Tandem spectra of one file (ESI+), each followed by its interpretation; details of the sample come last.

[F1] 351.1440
HIGH [33-100%]	351.1443 [C18H23O7+ (precursor)] 333.1339 [C18H21O6+] 287.1278 [C17H19O4+] 305.1384 [C17H21O5+] 315.1223 [C18H19O5+] 259.1323 [C16H19O3+] 241.1220 [C16H17O2+] 287.1638 157.1014 269.1186 171.1169 [C13H15+] 245.1169 [C15H17O3+] 273.1114 [C16H17O4+] 199.1118 [C14H15O+]
MID [8-33%]	315.1587 333.1727 213.1274 [C15H17O+] 231.1016 [C14H15O3+] 217.1221 [C14H17O2+] 243.1373 [C16H19O2+] 173.0965 [C12H13O+] 159.1170 [C12H15+] 227.1070 [C15H15O2+] 161.0962 [C11H13O+] 269.1485 201.1279 [C14H17O+] 231.1382 [C15H19O2+] 185.1328 [C14H17+] 189.0911 [C12H13O2+] 203.1070 [C13H15O2+] 145.1010 187.1116 [C13H15O+] 185.0965 [C13H13O+] 215.1062 [C14H15O2+] 131.0854 [C10H11+] 183.1168 [C14H15+]
Assignment: Ion formula C18H23O7+; adduct and structure open. Confidence 1.00. RT = 5.0 min

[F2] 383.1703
HIGH [33-100%]	347.1496 [C19H23O6+] 365.1616 319.1541 [C18H23O5+] 301.1428 [C18H21O4+] 273.1482 [C17H21O3+] 329.1383 [C19H21O5+] 319.1176 [C17H19O6+] 259.1330 [C16H19O3+] 229.1226 [C15H17O2+] 365.1213 255.1378 [C17H19O2+] 245.1173 [C15H17O3+] 187.1122 [C13H15O+] 231.1019 [C14H15O3+] 337.1266 273.1125 [C16H17O4+] 217.1222 [C14H17O2+] 203.1062 [C13H15O2+] 283.1323 [C18H19O3+] 305.1382 [C17H21O5+] 107.0856 [C8H11+] 241.1225 [C16H17O2+] 301.1072 [C17H17O5+] 291.1219 [C16H19O5+] 161.0963 [C11H13O+] 227.1071 145.1015 287.1283 [C17H19O4+] 171.1167 [C13H15+] 215.1067 [C14H15O2+] 347.1129 175.1119 [C12H15O+] 383.1687 [C19H27O8+ (precursor)] 337.1607 213.0922 189.0903 [C12H13O2+]
Assignment: Ion C19H27O8+, likely [M+H]+ of C19H26O8; structure open. Confidence 0.93. RT = 5.1 min

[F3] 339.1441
HIGH [33-100%]	321.1339 [C17H21O6+] 339.1439 [C17H23O7+ (precursor)] 275.1280 [C16H19O4+] 229.1226 [C15H17O2+] 303.1226 [C17H19O5+] 293.1389 [C16H21O5+] 215.1066 [C14H15O2+] 233.1170 [C14H17O3+] 247.1325 [C15H19O3+] 303.1585 257.1173 [C16H17O3+] 159.1173 [C12H15+] 145.1014 173.1321 [C13H17+] 261.1114 [C15H17O4+] 173.0964 [C12H13O+] 205.1224 [C13H17O2+] 119.0855 [C9H11+] 231.1376 [C15H19O2+] 257.1541 321.1701 187.1122 [C13H15O+] 275.1632 161.0964 [C11H13O+] 107.0856 [C8H11+] 219.1011 [C13H15O3+] 133.1009 [C10H13+] 243.1018 [C15H15O3+] 177.0909 [C11H13O2+] 175.1114 [C12H15O+] 201.1268 [C14H17O+] 159.0810 [C11H11O+]
MID [8-33%]	201.0909 [C13H13O2+] 191.1064 [C12H15O2+] 105.0701 [C8H9+] 109.0649 [C7H9O+]
Assignment: Ion C17H23O7+, likely [M+H]+ of C17H22O7; structure open. Confidence 0.96. RT = 5.2 min

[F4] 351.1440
HIGH [33-100%]	351.1439 [C18H23O7+ (precursor)] 333.1341 [C18H21O6+] 287.1278 [C17H19O4+] 305.1383 [C17H21O5+] 259.1332 [C16H19O3+] 199.1120 [C14H15O+]
MID [8-33%]	241.1226 [C16H17O2+] 157.1013 333.1709 315.1222 [C18H19O5+] 315.1591 245.1166 [C15H17O3+] 171.1173 [C13H15+] 269.1178 [C17H17O3+] 203.1068 [C13H15O2+] 287.1639 227.1071 [C15H15O2+] 301.1444 291.1232 [C16H19O5+] 213.1276 [C15H17O+] 217.1224 [C14H17O2+] 159.1172 [C12H15+] 161.0963 [C11H13O+] 143.0858 [C11H11+] 185.1329 [C14H17+] 201.1276 [C14H17O+] 187.1115 [C13H15O+] 175.1120 [C12H15O+] 243.1390 [C16H19O2+] 173.0963 [C12H13O+] 231.1021 [C14H15O3+] 273.1473 189.0912 [C12H13O2+] 227.1432 [C16H19O+] 231.1382 [C15H19O2+] 269.1522
Assignment: Ion formula C18H23O7+; adduct and structure open. Confidence 1.00. RT = 5.1 min

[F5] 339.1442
HIGH [33-100%]	141.0910 [C8H13O2+] 275.1280 [C16H19O4+] 321.1331 [C17H21O6+] 339.1438 [C17H23O7+ (precursor)] 303.1224 [C17H19O5+] 109.0648 [C7H9O+] 293.1389 [C16H21O5+] 187.1119 [C13H15O+] 81.0700 [C6H9+] 229.1221 [C15H17O2+] 215.1066 [C14H15O2+] 257.1178 [C16H17O3+] 233.1172 [C14H17O3+] 247.1327 [C15H19O3+] 261.1122 [C15H17O4+] 272.0919 173.0964 [C12H13O+] 159.1170 [C12H15+] 201.1270 [C14H17O+] 145.1012
MID [8-33%]	321.1711 114.0914 219.1017 [C13H15O3+] 231.1377 [C15H19O2+] 303.1585 119.0859 [C9H11+] 201.0907 [C13H13O2+] 159.0803 [C11H11O+] 99.0805 [C6H11O+] 133.1014 [C10H13+] 191.1064 [C12H15O2+] 175.1118 [C12H15O+] 123.0805 [C8H11O+] 161.0966 [C11H13O+] 205.1230 [C13H17O2+] 257.1528
Assignment: Ion C17H23O7+, likely [M+H]+ of C17H22O7; structure open. Confidence 0.93. RT = 5.1 min

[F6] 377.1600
HIGH [33-100%]	377.1613 [C20H25O7+ (precursor)] 359.1499 [C20H23O6+] 313.1437 [C19H21O4+]
MID [8-33%]	341.1391 [C20H21O5+] 331.1564 295.1322 [C19H19O3+] 253.1234 [C17H17O2+] 267.1376 [C18H19O2+] 299.1279 [C18H19O4+] 271.1328 [C17H19O3+] 285.1491 [C18H21O3+] 211.1125 [C15H15O+] 183.1170 [C14H15+] 235.1523 243.1376 [C16H19O2+] 215.1071 [C14H15O2+] 331.1178 [C18H19O6+] 359.1088 119.0856 [C9H11+] 227.1064 [C15H15O2+] 273.9348 157.1015 239.1069 [C16H15O2+] 229.1231 [C15H17O2+] 107.0856 [C8H11+] 225.1283 [C16H17O+] 285.1131 [C17H17O4+] 199.1119 [C14H15O+] 313.1078 [C18H17O5+] 109.0649 [C7H9O+] 161.0964 [C11H13O+] 317.1398 257.1540 [C17H21O2+] 145.1013 209.1333 [C16H17+] 147.0806 [C10H11O+]
Assignment: Ion formula C20H25O7+; adduct and structure open. Confidence 1.00. RT = 5.1 min

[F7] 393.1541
HIGH [33-100%]	393.1550 [C20H25O8+ (precursor)] 375.1439 [C20H23O7+] 329.1387 [C19H21O5+] 283.1332 [C18H19O3+] 347.1499 [C19H23O6+] 311.1278 [C19H19O4+]
MID [8-33%]	357.1339 [C20H21O6+] 301.1433 [C18H21O4+] 241.1226 [C16H17O2+] 255.1389 [C17H19O2+] 287.1279 [C17H19O4+] 315.1233 [C18H19O5+] 357.1714 329.1758 269.1184 157.1013 239.1437 [C17H19O+] 333.1338 [C18H21O6+] 311.1635 227.1059 [C15H15O2+] 211.1117 [C15H15O+] 215.1073 [C14H15O2+] 267.1376 [C18H19O2+] 285.1483 [C18H21O3+] 255.1019 [C16H15O3+] 225.1284 [C16H17O+] 213.1277 [C15H17O+] 237.1271 [C17H17O+] 297.1120 [C18H17O4+] 169.1014 [C13H13+] 259.1332 [C16H19O3+] 213.0913 [C14H13O2+] 375.1832 339.1228 [C20H19O5+] 201.0915 [C13H13O2+] 197.1328 [C15H17+]
Assignment: Ion formula C20H25O8+; adduct and structure open. Confidence 1.00. RT = 5.1 min

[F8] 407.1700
HIGH [33-100%]	407.1714 [C21H27O8+ (precursor)] 389.1604 [C21H25O7+] 343.1546 [C20H23O5+] 371.1505 [C21H23O6+] 297.1481 [C19H21O3+]
MID [8-33%]	325.1434 [C20H21O4+] 361.1671 315.1599 [C19H23O4+] 283.1328 [C18H19O3+] 301.1427 [C18H21O4+] 255.1391 [C17H19O2+] 329.1393 [C19H21O5+] 269.1521 241.1224 [C16H17O2+] 315.1230 [C18H19O5+] 269.1192 209.1327 [C16H17+] 173.0965 [C12H13O+] 389.1214 343.1184 [C19H19O6+] 255.1019 [C16H15O3+] 227.1070 [C15H15O2+] 229.1227 [C15H17O2+] 215.1075 [C14H15O2+] 265.1223 [C18H17O2+] 159.1171 [C12H15+] 109.0650 [C7H9O+] 297.1127 [C18H17O4+] 169.1009 [C13H13+] 185.0962 [C13H13O+] 253.1217 [C17H17O2+] 197.1324 [C15H17+] 237.1273 [C17H17O+] 225.1276 [C16H17O+] 345.1701 [C20H25O5+] 149.0963 [C10H13O+]
Assignment: Ion C21H27O8+, likely [M+H]+ of C21H26O8; structure open. Confidence 0.85. RT = 5.0 min

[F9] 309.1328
HIGH [33-100%]	309.1324 [C16H21O6+ (precursor)] 245.1171 [C15H17O3+] 291.1236 [C16H19O5+] 263.1280 [C15H19O4+] 217.1222 [C14H17O2+] 203.1064 [C13H15O2+] 273.1125 [C16H17O4+] 231.1008 [C14H15O3+] 175.1118 [C12H15O+] 199.1121 [C14H15O+]
MID [8-33%]	159.1171 [C12H15+] 157.1013 273.1446 201.1274 [C14H17O+] 161.0963 [C11H13O+] 189.1276 [C13H17O+] 185.0964 [C13H13O+] 173.0962 [C12H13O+] 119.0856 [C9H11+] 133.1014 [C10H13+] 245.1533 173.1327 [C13H17+] 171.1170 [C13H15+] 175.0756 [C11H11O2+] 189.0907 [C12H13O2+] 145.1013 291.1598 147.1167 [C11H15+] 105.0700 [C8H9+] 219.1379 [C14H19O2+] 163.0757 [C10H11O2+] 131.0853 [C10H11+] 107.0856 [C8H11+] 124.0760 177.0910 [C11H13O2+] 231.1382 [C15H19O2+]
Assignment: Ion formula C16H21O6+; adduct and structure open. Confidence 1.00. RT = 5.1 min

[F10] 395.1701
HIGH [33-100%]	395.1706 [C20H27O8+ (precursor)] 331.1539 [C19H23O5+] 377.1612 313.1428 [C19H21O4+] 359.1494 [C20H23O6+] 285.1482 [C18H21O3+] 349.1652 [C19H25O6+] 271.1332 [C17H19O3+] 331.1178 [C18H19O6+] 229.1223 [C15H17O2+] 317.1379 [C18H21O5+] 257.1173 [C16H17O3+] 341.1381 [C20H21O5+] 253.1229 [C17H17O2+] 303.1230 [C17H19O5+] 285.1119 [C17H17O4+] 299.1276 [C18H19O4+] 243.1376 [C16H19O2+] 289.1433 [C17H21O4+] 109.0649 [C7H9O+] 173.0962 [C12H13O+] 267.1373 [C18H19O2+] 335.1499 [C18H23O6+] 225.1277 [C16H17O+] 197.1322 [C15H17+]
MID [8-33%]	243.1018 [C15H15O3+] 157.1013 377.1215 295.1332 [C19H19O3+] 183.1168 [C14H15+] 211.1124 [C15H15O+] 185.0965 [C13H13O+] 161.0961 [C11H13O+] 171.1170 [C13H15+] 269.1552 349.1281 [C18H21O7+]
Assignment: Ion C20H27O8+, likely [M+H]+ of C20H26O8; structure open. Class: Prenol lipids. Confidence 0.95. RT = 5.2 min

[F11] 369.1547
HIGH [33-100%]	305.1378 [C17H21O5+] 287.1276 [C17H19O4+] 333.1336 [C18H21O6+] 351.1446 [C18H23O7+] 259.1330 [C16H19O3+] 245.1177 [C15H17O3+] 315.1220 [C18H19O5+] 323.1500 [C17H23O6+] 217.1217 [C14H17O2+] 199.1116 [C14H15O+] 273.1120 [C16H17O4+] 231.1020 [C14H15O3+] 227.1072 [C15H15O2+] 173.0965 [C12H13O+] 291.1227 [C16H19O5+] 187.1118 [C13H15O+] 145.1015 277.1433 [C16H21O4+]
MID [8-33%]	213.1272 [C15H17O+] 241.1229 [C16H17O2+] 231.1375 [C15H19O2+] 177.0905 [C11H13O2+] 159.0809 [C11H11O+] 203.1067 [C13H15O2+] 171.1171 [C13H15+] 269.1166 [C17H17O3+] 161.0967 [C11H13O+] 189.0910 [C12H13O2+] 107.0858 [C8H11+] 277.1073 [C15H17O5+] 119.0853 [C9H11+] 201.0906 [C13H13O2+] 175.1116 [C12H15O+] 133.1013 [C10H13+] 135.0804 [C9H11O+] 287.1636
Assignment: Ion C18H25O8+, likely [M+H]+ of C18H24O8; structure open. Confidence 0.97. RT = 5.1 min

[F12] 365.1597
HIGH [33-100%]	365.1608 [C19H25O7+ (precursor)] 301.1435 [C18H21O4+] 347.1511 329.1389 [C19H21O5+] 255.1372 [C17H19O2+] 283.1326 [C18H19O3+] 319.1546 [C18H23O5+]
MID [8-33%]	241.1225 [C16H17O2+] 199.1119 [C14H15O+] 273.1477 171.1164 [C13H15+] 245.1169 [C15H17O3+] 213.1272 [C15H17O+] 159.1170 [C12H15+] 227.1076 [C15H15O2+] 217.1225 [C14H17O2+] 145.1015 173.0965 [C12H13O+] 259.1325 [C16H19O3+] 305.1396 [C17H21O5+] 157.1016 185.1326 [C14H17+] 187.1120 [C13H15O+] 255.1023 [C16H15O3+] 287.1288 [C17H19O4+] 273.1129 [C16H17O4+] 301.1080 [C17H17O5+] 229.1231 [C15H17O2+] 311.1274 [C19H19O4+] 189.0915 [C12H13O2+] 159.0810 [C11H11O+] 215.1062 [C14H15O2+] 269.1176 [C17H17O3+] 119.0854 [C9H11+] 231.1379 [C15H19O2+] 259.0948
Assignment: Ion C19H25O7+, likely [M+H]+ of C19H24O7; structure open. Confidence 0.96. RT = 5.1 min

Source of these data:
Source given for the study: environmental samples
Instrument: Q Exactive
This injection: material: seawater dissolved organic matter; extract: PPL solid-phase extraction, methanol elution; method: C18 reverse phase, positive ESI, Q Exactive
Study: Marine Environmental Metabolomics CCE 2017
